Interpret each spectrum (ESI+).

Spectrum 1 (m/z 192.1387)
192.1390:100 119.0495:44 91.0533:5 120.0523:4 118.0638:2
The ion is C12H18NO+. Likely class: Benzene and substituted derivatives. (p = 1.00). Retention time: 193 s.
Peaks:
192.1390 = C12H18NO+ precursor
119.0495 = C8H7O+ (C4H11N lost)
91.0533 = C7H7+ (C5H11NO lost)

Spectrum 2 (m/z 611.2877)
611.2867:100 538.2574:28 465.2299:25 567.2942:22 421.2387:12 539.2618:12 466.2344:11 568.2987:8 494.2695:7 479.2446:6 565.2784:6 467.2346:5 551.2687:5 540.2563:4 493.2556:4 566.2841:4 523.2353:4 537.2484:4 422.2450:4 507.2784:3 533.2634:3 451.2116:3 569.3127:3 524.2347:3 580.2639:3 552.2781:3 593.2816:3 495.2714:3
Likely formula C35H38N4O6 ([M+H]+, ion C35H39N4O6+). Likely class: Tetrapyrroles and derivatives. (p = 0.94). Retention time: 333 s.
Peaks:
611.2867 = C35H39N4O6+ precursor
567.2942 = C34H39N4O4+ (CO2 lost)
565.2784 = C34H37N4O4+ (CH2O2 lost)
551.2687 = C33H35N4O4+ (C2H4O2 lost)
538.2574 = C34H36NO5+ (CH3N3O lost)
537.2484 = C32H33N4O4+ (C3H6O2 lost)
533.2634 = C31H37N2O6+ (C4H2N2 lost)
523.2353 = C31H31N4O4+ (C4H8O2 lost)
507.2784 = C32H35N4O2+ (C3H4O4 lost)
494.2695 = C33H36NO3+ (C2H3N3O3 lost)
479.2446 = C30H31N4O2+ (C5H8O4 lost)
465.2299 = C29H29N4O2+ (C6H10O4 lost)

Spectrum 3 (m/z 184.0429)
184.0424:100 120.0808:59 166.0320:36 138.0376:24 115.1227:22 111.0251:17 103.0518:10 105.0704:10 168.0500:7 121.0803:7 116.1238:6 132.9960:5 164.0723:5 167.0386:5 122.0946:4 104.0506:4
Likely formula C8H9NO2S ([M+H]+, ion C8H10NO2S+). (p = 0.97). Retention time: 172 s.
Peaks:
184.0424 = C8H10NO2S+ precursor
166.0320 = C8H8NOS+ (H2O lost)
138.0376 = C7H8NS+ (CH2O2 lost)
120.0808 = C8H10N+ (O2S lost)
105.0704 = C8H9+ (HNO2S lost)

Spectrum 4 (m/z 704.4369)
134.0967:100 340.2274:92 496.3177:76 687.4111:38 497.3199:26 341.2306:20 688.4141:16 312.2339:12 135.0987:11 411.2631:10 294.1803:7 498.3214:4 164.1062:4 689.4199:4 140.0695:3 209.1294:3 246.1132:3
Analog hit: Carmabin B | COc1ccc(CC(C(N)=O)N(C)C(=O)C(C)N(C)C(=O)C(C)NC(=O)C(Cc2ccccc2)N(C)C(=O)C(C)CC(C)CCCCC(C)=O)cc1 | [M+H]+ | delta -18.0106 | -H2O. That gives C40H58N5O6+. Likely change: water lost: an anhydro form, or an in-source dehydration ion of the same compound. The formula is firmer than the structure. Retention time: 303 s.
Peaks:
687.4111 = C40H55N4O6+ (NH3 lost)
411.2631 = C25H35N2O3+
340.2274 = C22H30NO2+
312.2339 = C21H30NO+
294.1803 = C15H24N3O3+
246.1132 = C14H16NO3+
209.1294 = C11H17N2O2+
164.1062 = C10H14NO+
134.0967 = C9H12N+

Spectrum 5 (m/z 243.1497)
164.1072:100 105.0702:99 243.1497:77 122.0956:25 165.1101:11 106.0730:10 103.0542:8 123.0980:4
Likely formula C15H18N2O ([M+H]+, ion C15H19N2O+). (p = 0.81). Retention time: 169 s.
Peaks:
243.1497 = C15H19N2O+ precursor
164.1072 = C10H14NO+ (C5H5N lost)
122.0956 = C8H12N+ (C7H7NO lost)
105.0702 = C8H9+ (C7H10N2O lost)
103.0542 = C8H7+ (C7H12N2O lost)

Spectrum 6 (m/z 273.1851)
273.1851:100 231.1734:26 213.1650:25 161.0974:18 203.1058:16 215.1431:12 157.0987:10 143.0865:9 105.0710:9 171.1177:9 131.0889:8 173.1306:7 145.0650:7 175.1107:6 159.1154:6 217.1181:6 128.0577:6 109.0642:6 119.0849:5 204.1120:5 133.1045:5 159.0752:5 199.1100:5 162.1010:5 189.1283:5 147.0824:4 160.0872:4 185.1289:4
The ion is C18H25O2+. (p = 1.00). Retention time: 201 s.
Peaks:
273.1851 = C18H25O2+ precursor
231.1734 = C16H23O+ (C2H2O lost)
215.1431 = C15H19O+ (C3H6O lost)
213.1650 = C16H21+ (C2H4O2 lost)
203.1058 = C13H15O2+ (C5H10 lost)
189.1283 = C13H17O+ (C5H8O lost)
175.1107 = C12H15O+ (C6H10O lost)
171.1177 = C13H15+ (C5H10O2 lost)
160.0872 = C11H12O+•
145.0650 = C10H9O+ (C8H16O lost)
143.0865 = C11H11+ (C7H14O2 lost)
119.0849 = C9H11+ (C9H14O2 lost)
109.0642 = C7H9O+ (C11H16O lost)

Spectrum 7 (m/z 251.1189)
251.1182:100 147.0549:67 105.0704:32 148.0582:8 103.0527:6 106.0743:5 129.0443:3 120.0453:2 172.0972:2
Likely formula C16H14N2O ([M+H]+, ion C16H15N2O+). (p = 0.98). Retention time: 198 s.
Peaks:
251.1182 = C16H15N2O+ precursor
147.0549 = C8H7N2O+ (C8H8 lost)
129.0443 = C8H5N2+ (C8H10O lost)
105.0704 = C8H9+ (C8H6N2O lost)

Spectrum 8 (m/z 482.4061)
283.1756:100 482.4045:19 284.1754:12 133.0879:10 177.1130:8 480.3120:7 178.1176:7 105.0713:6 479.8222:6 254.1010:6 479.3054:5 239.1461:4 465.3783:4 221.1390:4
Likely formula C25H52O7 ([M+NH4]+, ion C25H56NO7+). Likely class: Organooxygen compounds. (p = 0.94). Retention time: 428 s.
Structure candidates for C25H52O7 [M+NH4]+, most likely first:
CCCCCCCCCCCCCOCCOCCOCCOCCOCCOCCO, p=0.30
CCCCCCCCCCCC(C)OCCOCCOCCOCCOCCOCCO (in silico), p=0.06
CCCCCCC(CCCCC)COCCOCCOCCOCCOCCOCCO, p=0.03
other, p=0.61
Peaks:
482.4045 = C25H56NO7+ precursor
465.3783 = C25H53O7+ (NH3 lost)
283.1756 = C12H27O7+ (C13H29N lost)

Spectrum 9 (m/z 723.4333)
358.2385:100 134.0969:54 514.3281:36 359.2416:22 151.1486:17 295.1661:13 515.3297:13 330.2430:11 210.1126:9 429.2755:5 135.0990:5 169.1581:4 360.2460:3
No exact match. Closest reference: Carmabin B, COc1ccc(CC(C(N)=O)N(C)C(=O)C(C)N(C)C(=O)C(C)NC(=O)C(Cc2ccccc2)N(C)C(=O)C(C)CC(C)CCCCC(C)=O)cc1 ([M+H]+ 722.4487), shifted by +0.9840 (+O -HN). So [M+H]+ of C40H58N4O8. Most simply NH replaced by O (such as amide to acid), position undetermined. Treat the relationship as a lead only. Retention time: 247 s.
Peaks:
429.2755 = C25H37N2O4+
358.2385 = C22H32NO3+
330.2430 = C21H32NO2+
295.1661 = C15H23N2O4+
210.1126 = C11H16NO3+
169.1581 = C11H21O+
151.1486 = C11H19+
134.0969 = C9H12N+

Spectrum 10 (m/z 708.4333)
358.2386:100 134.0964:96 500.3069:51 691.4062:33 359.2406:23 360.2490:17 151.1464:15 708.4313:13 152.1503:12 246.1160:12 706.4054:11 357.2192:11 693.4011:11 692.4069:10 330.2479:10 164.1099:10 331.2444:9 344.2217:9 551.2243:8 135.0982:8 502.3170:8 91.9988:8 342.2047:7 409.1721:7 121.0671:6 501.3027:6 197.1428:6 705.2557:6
Likely formula C39H57N5O7 ([M+H]+, ion C39H58N5O7+). Likely class: Carboxylic acids and derivatives. (p = 0.87). Retention time: 225 s.
Peaks:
708.4313 = C39H58N5O7+ precursor
691.4062 = C39H55N4O7+ (NH3 lost)
500.3069 = C23H42N5O7+
409.1721 = C18H25N4O7+
360.2490 = C17H34N3O5+
358.2386 = C22H32NO3+
344.2217 = C21H30NO3+
330.2479 = C15H32N5O3+
246.1160 = C17H14N2+•
134.0964 = C9H12N+
91.9988 = CH2NO4+

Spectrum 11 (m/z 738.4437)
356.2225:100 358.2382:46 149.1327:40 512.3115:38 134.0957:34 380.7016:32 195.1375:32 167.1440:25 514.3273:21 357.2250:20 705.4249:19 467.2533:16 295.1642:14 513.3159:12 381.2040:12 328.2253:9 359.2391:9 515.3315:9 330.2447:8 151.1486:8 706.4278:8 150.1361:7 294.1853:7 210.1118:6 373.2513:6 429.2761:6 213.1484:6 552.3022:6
Likely formula C40H59N5O8 ([M+H]+, ion C40H60N5O8+). Likely class: Carboxylic acids and derivatives. (p = 0.93). Retention time: 237 s.
Peaks:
552.3022 = C26H42N5O8+ (C14H18 lost)
514.3273 = C29H44N3O5+
512.3115 = C29H42N3O5+
467.2533 = C27H35N2O5+
373.2513 = C27H33O+
358.2382 = C22H32NO3+
356.2225 = C22H30NO3+
330.2447 = C21H32NO2+
295.1642 = C15H23N2O4+
294.1853 = C20H24NO+
213.1484 = C12H21O3+
210.1118 = C11H16NO3+
195.1375 = C12H19O2+
167.1440 = C11H19O+
151.1486 = C11H19+
149.1327 = C11H17+
134.0957 = C9H12N+

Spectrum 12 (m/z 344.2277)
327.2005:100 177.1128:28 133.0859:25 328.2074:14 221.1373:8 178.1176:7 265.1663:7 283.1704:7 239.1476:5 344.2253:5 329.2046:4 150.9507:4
[M+NH4]+ of C14H30O8: heptaethylene glycol, OCCOCCOCCOCCOCCOCCOCCO. (p = 0.95). Retention time: 122 s.
Structure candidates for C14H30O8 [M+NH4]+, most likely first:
heptaethylene glycol, OCCOCCOCCOCCOCCOCCOCCO, p=0.95
other, p=0.05
Peaks:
344.2253 = C14H34NO8+ precursor
327.2005 = C14H31O8+ (NH3 lost)
239.1476 = C10H23O6+ (C4H11NO2 lost)
177.1128 = C8H17O4+ (C6H17NO4 lost)
133.0859 = C6H13O3+

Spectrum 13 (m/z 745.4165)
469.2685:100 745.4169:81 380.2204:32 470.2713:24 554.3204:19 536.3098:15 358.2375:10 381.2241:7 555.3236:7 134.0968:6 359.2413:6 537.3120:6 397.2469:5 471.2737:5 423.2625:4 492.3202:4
Likely formula C40H58N4O8 ([M+Na]+, ion C40H58N4NaO8+). Likely class: Carboxylic acids and derivatives. This ion alone may not settle the call. (p = 0.92). Retention time: 249 s.
Peaks:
745.4169 = C40H58N4NaO8+ precursor
134.0968 = C9H12N+

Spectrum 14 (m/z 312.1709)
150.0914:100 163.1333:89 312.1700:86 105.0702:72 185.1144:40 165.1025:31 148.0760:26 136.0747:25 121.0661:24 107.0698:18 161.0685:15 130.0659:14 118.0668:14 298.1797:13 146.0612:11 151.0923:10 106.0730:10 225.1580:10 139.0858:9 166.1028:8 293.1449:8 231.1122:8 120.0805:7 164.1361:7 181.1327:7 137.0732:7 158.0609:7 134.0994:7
The ion is C18H22N3O2+. (p = 0.99). Retention time: 167 s.
Peaks:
312.1700 = C18H22N3O2+ precursor
231.1122 = C13H15N2O2+ (C5H7N lost)
181.1327 = C10H17N2O+ (C8H5NO lost)
165.1025 = C9H13N2O+ (C9H9NO lost)
158.0609 = C10H8NO+ (C8H14N2O lost)
150.0914 = C9H12NO+ (C9H10N2O lost)
148.0760 = C9H10NO+ (C9H12N2O lost)
139.0858 = C7H11N2O+ (C11H11NO lost)
136.0747 = C8H10NO+ (C10H12N2O lost)
130.0659 = C9H8N+ (C9H14N2O2 lost)
120.0805 = C8H10N+ (C10H12N2O2 lost)
105.0702 = C8H9+

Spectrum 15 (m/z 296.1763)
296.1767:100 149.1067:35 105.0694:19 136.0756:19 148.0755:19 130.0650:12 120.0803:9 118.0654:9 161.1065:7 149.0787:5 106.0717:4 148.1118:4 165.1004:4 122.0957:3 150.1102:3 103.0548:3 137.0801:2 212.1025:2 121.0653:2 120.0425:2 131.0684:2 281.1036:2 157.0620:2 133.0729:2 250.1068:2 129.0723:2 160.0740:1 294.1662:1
Likely formula C18H21N3O ([M+H]+, ion C18H22N3O+). (p = 0.72). Retention time: 173 s.
Peaks:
296.1767 = C18H22N3O+ precursor
161.1065 = C10H13N2+ (C8H9NO lost)
149.1067 = C9H13N2+ (C9H9NO lost)
148.1118 = C10H14N+ (C8H8N2O lost)
148.0755 = C9H10NO+ (C9H12N2 lost)
136.0756 = C8H10NO+ (C10H12N2 lost)
130.0650 = C9H8N+ (C9H14N2O lost)
122.0957 = C8H12N+ (C10H10N2O lost)
121.0653 = C8H9O+ (C10H13N3 lost)
120.0803 = C8H10N+ (C10H12N2O lost)
118.0654 = C8H8N+ (C10H14N2O lost)
105.0694 = C8H9+ (C10H13N3O lost)
103.0548 = C8H7+ (C10H15N3O lost)

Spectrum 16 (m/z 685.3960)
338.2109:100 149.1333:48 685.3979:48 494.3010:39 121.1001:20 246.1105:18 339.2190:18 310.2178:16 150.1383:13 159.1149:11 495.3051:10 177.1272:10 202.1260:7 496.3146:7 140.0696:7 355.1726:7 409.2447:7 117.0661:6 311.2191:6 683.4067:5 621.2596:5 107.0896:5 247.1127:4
No confident match or formula. Retention time: 274 s.

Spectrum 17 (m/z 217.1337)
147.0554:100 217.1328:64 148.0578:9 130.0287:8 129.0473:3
Likely formula C13H16N2O ([M+H]+, ion C13H17N2O+). (p = 0.99). Retention time: 200 s.
Structure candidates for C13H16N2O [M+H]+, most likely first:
3-pentylquinazolin-4-one, CCCCCn1cnc2ccccc2c1=O, p=0.16
CC(C)CCn1cnc2ccccc2c1=O (in silico), p=0.15
4-pentoxyquinazoline, CCCCCOc1ncnc2ccccc12, p=0.06
other, p=0.63
Peaks:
217.1328 = C13H17N2O+ precursor
147.0554 = C8H7N2O+ (C5H10 lost)

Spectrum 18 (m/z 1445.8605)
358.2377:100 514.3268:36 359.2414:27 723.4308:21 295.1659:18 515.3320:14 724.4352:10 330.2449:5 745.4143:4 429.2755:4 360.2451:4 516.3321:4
Likely formula C40H58N4O8 ([2M+H]+, ion C80H117N8O16+). Likely class: Carboxylic acids and derivatives. This ion alone may not settle the call. (p = 0.92). Retention time: 251 s.
Peaks:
358.2377 = C22H32NO3+
330.2449 = C21H32NO2+

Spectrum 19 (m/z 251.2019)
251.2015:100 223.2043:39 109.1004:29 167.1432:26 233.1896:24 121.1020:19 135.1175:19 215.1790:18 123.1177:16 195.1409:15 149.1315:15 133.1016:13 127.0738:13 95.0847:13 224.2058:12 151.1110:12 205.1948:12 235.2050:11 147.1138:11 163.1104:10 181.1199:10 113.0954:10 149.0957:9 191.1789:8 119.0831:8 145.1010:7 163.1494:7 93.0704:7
The ion is C16H27O2+. (p = 0.98). Retention time: 284 s.
Peaks:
251.2015 = C16H27O2+ precursor
233.1896 = C16H25O+ (H2O lost)
223.2043 = C15H27O+ (CO lost)
215.1790 = C16H23+ (2 H2O lost)
205.1948 = C15H25+ (CH2O2 lost)
191.1789 = C14H23+ (C2H4O2 lost)
167.1432 = C11H19O+ (C5H8O lost)
151.1110 = C10H15O+ (C6H12O lost)
149.1315 = C11H17+ (C5H10O2 lost)
149.0957 = C10H13O+ (C6H14O lost)
135.1175 = C10H15+ (C6H12O2 lost)
133.1016 = C10H13+ (C6H14O2 lost)
123.1177 = C9H15+ (C7H12O2 lost)
121.1020 = C9H13+ (C7H14O2 lost)
113.0954 = C7H13O+ (C9H14O lost)
109.1004 = C8H13+ (C8H14O2 lost)
95.0847 = C7H11+ (C9H16O2 lost)
93.0704 = C7H9+ (C9H18O2 lost)

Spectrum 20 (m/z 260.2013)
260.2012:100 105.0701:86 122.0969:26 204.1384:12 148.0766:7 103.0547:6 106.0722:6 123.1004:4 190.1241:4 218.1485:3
The ion is C17H26NO+. Likely class: Fatty Acyls. (p = 1.00). Retention time: 266 s.
Peaks:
260.2012 = C17H26NO+ precursor
204.1384 = C13H18NO+ (C4H8 lost)
148.0766 = C9H10NO+ (C8H16 lost)
122.0969 = C8H12N+ (C9H14O lost)
105.0701 = C8H9+ (C9H17NO lost)
103.0547 = C8H7+ (C9H19NO lost)

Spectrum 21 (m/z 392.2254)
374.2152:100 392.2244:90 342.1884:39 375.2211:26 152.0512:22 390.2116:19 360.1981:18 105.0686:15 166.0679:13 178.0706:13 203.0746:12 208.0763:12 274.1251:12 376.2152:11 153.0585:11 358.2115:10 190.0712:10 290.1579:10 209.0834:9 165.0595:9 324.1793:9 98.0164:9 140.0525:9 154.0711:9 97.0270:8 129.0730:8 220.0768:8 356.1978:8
The ion is C22H34NO3S+. (p = 0.93). Retention time: 277 s.
Peaks:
392.2244 = C22H34NO3S+ precursor
374.2152 = C22H32NO2S+ (H2O lost)
360.1981 = C21H30NO2S+ (CH4O lost)
342.1884 = C21H28NOS+ (CH6O2 lost)
324.1793 = C21H26NS+ (CH8O3 lost)
290.1579 = C17H24NOS+ (C5H10O2 lost)
274.1251 = C16H20NOS+ (C6H14O2 lost)
208.0763 = C14H10NO+ (C8H24O2S lost)
203.0746 = C9H15O3S+ (C13H19N lost)
166.0679 = C9H12NS+
153.0585 = C5H13O3S+
140.0525 = C7H10NS+
129.0730 = C7H13S+

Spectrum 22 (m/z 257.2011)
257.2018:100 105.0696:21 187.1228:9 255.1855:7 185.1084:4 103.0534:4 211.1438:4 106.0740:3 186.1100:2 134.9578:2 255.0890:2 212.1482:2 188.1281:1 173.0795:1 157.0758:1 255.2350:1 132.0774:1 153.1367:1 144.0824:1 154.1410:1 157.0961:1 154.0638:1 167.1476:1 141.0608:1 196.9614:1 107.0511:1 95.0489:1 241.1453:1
The ion is C17H25N2+. (p = 0.99). Retention time: 179 s.
Peaks:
257.2018 = C17H25N2+ precursor
187.1228 = C12H15N2+ (C5H10 lost)
185.1084 = C12H13N2+ (C5H12 lost)
157.0758 = C10H9N2+ (C7H16 lost)
105.0696 = C8H9+ (C9H16N2 lost)
103.0534 = C8H7+ (C9H18N2 lost)

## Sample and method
Species: Cyanobacteria
MS platform: maXis
Study: Cyanobacteria Plate 32 33 34
Keywords: cyanobacterial extracts
Accession: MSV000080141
